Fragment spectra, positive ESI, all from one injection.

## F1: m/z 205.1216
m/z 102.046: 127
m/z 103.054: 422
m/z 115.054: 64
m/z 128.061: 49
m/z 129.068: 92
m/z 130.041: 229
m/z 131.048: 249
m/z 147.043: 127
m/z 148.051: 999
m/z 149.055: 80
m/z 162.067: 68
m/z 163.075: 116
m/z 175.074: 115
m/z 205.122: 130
The ion is C13H17O2+. Confidence 0.99. It comes off at 7.5 min.

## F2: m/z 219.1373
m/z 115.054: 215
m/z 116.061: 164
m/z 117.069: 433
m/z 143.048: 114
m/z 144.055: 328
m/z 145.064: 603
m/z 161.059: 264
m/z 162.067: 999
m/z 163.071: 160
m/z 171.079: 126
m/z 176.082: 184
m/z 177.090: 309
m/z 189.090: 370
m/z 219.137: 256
The ion is C14H19O2+. Confidence 0.99. It comes off at 7.5 min.

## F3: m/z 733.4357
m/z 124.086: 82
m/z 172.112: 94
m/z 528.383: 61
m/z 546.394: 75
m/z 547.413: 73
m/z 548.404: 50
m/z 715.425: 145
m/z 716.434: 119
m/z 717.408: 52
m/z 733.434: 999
Formula C45H54F2N6O ([M+H]+), rings plus double bonds: 21. No structure assigned. It comes off at 7.6 min.

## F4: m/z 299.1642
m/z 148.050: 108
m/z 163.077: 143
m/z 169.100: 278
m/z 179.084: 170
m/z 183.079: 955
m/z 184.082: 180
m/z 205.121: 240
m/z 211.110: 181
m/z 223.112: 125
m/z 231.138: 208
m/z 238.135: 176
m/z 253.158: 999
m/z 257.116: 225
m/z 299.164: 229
The ion is C19H23O3+. Confidence 1.00. It comes off at 7.7 min.

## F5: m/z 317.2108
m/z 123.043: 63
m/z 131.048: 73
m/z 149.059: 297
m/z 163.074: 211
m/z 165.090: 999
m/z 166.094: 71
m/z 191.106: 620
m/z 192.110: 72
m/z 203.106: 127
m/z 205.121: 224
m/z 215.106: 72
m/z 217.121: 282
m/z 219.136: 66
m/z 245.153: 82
Likely formula C20H28O3 ([M+H]+, ion C20H29O3+). Likely class: Prenol lipids. Confidence 0.78. It comes off at 7.8 min.
Possible structures for C20H28O3 [M+H]+ (probability): 11-Hydroxysugiol, CC(C)c1cc2c(c(O)c1O)C1(C)CCCC(C)(C)C1CC2=O, p=0.14; CC(C)c1cc2c(c(O)c1O)C1(C)CCCC(C)(C)C1C(=O)C2, p=0.05; 20-deoxocarnosol, CC(C)c1cc2c(c(O)c1O)C13CCCC(C)(C)C1CC2OC3, p=0.05; CC(C)c1cc2c(c(O)c1O)CCC1C(C)(C)CC(=O)CC21C, p=0.05; Rosmaridiphenol, CC(C)c1cc2c(c(O)c1O)C(=O)C1CCCC(C)(C)C1CC2, p=0.04; not listed, p=0.67

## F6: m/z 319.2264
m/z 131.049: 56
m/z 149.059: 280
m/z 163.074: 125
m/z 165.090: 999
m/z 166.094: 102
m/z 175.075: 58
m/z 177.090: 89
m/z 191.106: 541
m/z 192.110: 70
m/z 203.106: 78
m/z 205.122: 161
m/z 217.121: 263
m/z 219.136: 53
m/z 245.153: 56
Likely formula C20H30O3 ([M+H]+, ion C20H31O3+). Confidence 0.73. It comes off at 7.8 min.

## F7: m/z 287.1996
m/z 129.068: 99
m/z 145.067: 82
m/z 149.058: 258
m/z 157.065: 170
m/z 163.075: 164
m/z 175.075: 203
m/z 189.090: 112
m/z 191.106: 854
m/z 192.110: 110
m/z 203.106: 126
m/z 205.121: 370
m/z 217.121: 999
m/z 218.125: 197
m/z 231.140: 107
The ion is C19H27O2+. Likely class: Prenol lipids. Confidence 1.00. It comes off at 8.0 min.

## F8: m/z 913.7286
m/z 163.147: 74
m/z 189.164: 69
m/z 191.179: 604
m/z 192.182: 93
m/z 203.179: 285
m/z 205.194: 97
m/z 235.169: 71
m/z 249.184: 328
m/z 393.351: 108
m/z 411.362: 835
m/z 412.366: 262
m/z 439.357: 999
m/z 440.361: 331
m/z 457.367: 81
The ion is C60H97O6+. Confidence 0.96. It comes off at 8.4 min.

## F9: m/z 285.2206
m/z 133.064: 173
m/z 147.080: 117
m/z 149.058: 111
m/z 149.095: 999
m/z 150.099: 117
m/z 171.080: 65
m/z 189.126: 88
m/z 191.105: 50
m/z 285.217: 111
The ion is C20H29O+. Confidence 0.94. It comes off at 8.5 min.

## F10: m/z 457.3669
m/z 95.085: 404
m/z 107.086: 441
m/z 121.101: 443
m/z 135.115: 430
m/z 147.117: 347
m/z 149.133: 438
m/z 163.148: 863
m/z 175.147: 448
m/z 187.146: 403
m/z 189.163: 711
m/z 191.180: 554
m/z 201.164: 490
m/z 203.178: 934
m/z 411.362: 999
Likely formula C30H48O3 ([M+H]+, ion C30H49O3+). Confidence 0.94. It comes off at 8.6 min.
Possible structures for C30H48O3 [M+H]+ (probability): Oleanolic acid, CC1(C)CCC2(C(=O)O)CCC3(C)C(=CCC4C5(C)CCC(O)C(C)(C)C5CCC43C)C2C1, p=0.30; Ursolic acid, CC1CCC2(C(=O)O)CCC3(C)C(=CCC4C5(C)CCC(O)C(C)(C)C5CCC43C)C2C1C, p=0.15; CC(C)=C1CCC2(C(=O)O)CCC3(C)C(CCC4C5(C)CCC(O)C(C)(C)C5CCC43C)C12, p=0.08; 28-oxoallobetulin, CC1(C)CCC23CCC4(C)C(CCC5C6(C)CCC(O)C(C)(C)C6CCC54C)C2C1OC3=O, p=0.04; Maprounic acid, CC1(C)CCC2(C(=O)O)CC=C3C(C)(CCC4C3(C)CCC3C(C)(C)C(O)CCC43C)C2C1, p=0.03; not listed, p=0.40

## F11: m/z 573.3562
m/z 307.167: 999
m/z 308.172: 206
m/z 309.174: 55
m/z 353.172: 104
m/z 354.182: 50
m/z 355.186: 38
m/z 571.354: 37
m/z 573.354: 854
Not annotated. It comes off at 9.1 min.

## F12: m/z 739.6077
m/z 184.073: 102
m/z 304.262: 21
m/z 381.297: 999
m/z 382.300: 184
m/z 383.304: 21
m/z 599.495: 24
The ion is C42H84NaO8+. Confidence 0.96. It comes off at 9.1 min.

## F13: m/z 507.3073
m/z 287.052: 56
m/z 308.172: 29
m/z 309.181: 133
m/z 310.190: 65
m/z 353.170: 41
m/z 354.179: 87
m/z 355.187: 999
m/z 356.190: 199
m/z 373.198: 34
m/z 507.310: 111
Likely formula C30H44O5 ([M+Na]+, ion C30H44NaO5+). Likely class: Prenol lipids. Confidence 0.91. It comes off at 9.2 min.

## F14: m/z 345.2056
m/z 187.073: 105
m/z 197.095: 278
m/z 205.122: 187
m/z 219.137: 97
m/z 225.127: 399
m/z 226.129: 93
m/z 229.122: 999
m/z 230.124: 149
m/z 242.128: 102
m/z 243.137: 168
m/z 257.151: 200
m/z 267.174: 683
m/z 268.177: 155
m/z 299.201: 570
Likely formula C21H28O4 ([M+H]+, ion C21H29O4+). Likely class: Prenol lipids. Confidence 0.93. It comes off at 9.2 min.
Possible structures for C21H28O4 [M+H]+ (probability): COc1c(C(C)C)cc2c(c1O)C13CCC(OC1=O)C(C)(C)C3CC2, p=0.16; COc1c(C(C)C)cc2c(c1O)C13CCCC(C)(C)C1CC2OC3=O, p=0.07; CC(C)c1cc2c(c(O)c1O)C13CCCC(C)(C)C1CCC2OC3=O, p=0.06; COc1c(C(C)C)cc2c(c1O)CC13CCCC(C)(C(=O)O1)C3CC2, p=0.03; not listed, p=0.68

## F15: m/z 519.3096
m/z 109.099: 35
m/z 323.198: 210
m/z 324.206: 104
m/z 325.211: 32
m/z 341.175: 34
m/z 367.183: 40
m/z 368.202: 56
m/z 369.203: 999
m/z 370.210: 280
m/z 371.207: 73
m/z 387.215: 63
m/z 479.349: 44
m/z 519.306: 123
Unassigned. It comes off at 9.3 min.

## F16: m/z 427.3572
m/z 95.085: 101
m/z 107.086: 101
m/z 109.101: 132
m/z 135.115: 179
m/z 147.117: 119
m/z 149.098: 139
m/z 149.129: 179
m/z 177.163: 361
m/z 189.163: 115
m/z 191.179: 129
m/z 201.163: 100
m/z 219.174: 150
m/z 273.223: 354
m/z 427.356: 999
Likely formula C29H46O2 ([M+H]+, ion C29H47O2+). Confidence 0.96. It comes off at 9.3 min.

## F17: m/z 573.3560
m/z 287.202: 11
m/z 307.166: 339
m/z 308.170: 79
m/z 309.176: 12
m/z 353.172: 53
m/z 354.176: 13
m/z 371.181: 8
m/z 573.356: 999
Unassigned. It comes off at 9.4 min.

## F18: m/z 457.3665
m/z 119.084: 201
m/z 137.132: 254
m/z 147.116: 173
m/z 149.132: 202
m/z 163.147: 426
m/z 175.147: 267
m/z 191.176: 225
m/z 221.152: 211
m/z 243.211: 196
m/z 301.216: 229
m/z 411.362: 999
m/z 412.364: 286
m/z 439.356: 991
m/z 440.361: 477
Likely formula C30H48O3 ([M+H]+, ion C30H49O3+). Confidence 0.99. It comes off at 9.4 min.
Possible structures for C30H48O3 [M+H]+ (probability): Betulinic Acid, C=C(C)C1CCC2(C(=O)O)CCC3(C)C(CCC4C5(C)CCC(O)C(C)(C)C5CCC43C)C12, p=0.20; Bryonolic acid, CC1(C(=O)O)CCC2(C)CCC3(C)C4=C(CCC3(C)C2C1)C1(C)CCC(O)C(C)(C)C1CC4, p=0.09; Maprounic acid, CC1(C)CCC2(C(=O)O)CC=C3C(C)(CCC4C3(C)CCC3C(C)(C)C(O)CCC43C)C2C1, p=0.06; Polpunonic acid, CC1C(=O)CCC2C1(C)CCC1C2(C)CCC2(C)C3CC(C)(C(=O)O)CCC3(C)CCC12C, p=0.05; Ursolic acid, CC1CCC2(C(=O)O)CCC3(C)C(=CCC4C5(C)CCC(O)C(C)(C)C5CCC43C)C2C1C, p=0.05; not listed, p=0.55

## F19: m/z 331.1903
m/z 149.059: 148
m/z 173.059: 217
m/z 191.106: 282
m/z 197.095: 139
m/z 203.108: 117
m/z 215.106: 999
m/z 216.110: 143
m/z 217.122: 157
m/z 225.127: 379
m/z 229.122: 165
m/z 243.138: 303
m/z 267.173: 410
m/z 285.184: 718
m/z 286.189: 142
The ion is C20H27O4+. Likely class: Prenol lipids. Confidence 1.00. It comes off at 9.5 min.

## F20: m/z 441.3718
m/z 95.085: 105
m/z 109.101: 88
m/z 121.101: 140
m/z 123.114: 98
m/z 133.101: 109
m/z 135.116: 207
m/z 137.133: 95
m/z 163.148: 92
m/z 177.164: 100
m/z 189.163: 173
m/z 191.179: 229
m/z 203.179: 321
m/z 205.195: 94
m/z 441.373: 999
The ion is C30H49O2+. Likely class: Prenol lipids. Confidence 1.00. It comes off at 9.5 min.

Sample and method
Source given for the study: food metagenome
Acquired on: maXis
Extract: ethanol-water (19:1)
Food source: plant
Material: dried rosemary
Method: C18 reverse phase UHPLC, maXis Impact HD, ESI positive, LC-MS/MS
Project: GFOP - Food - Italy - Italy plate1
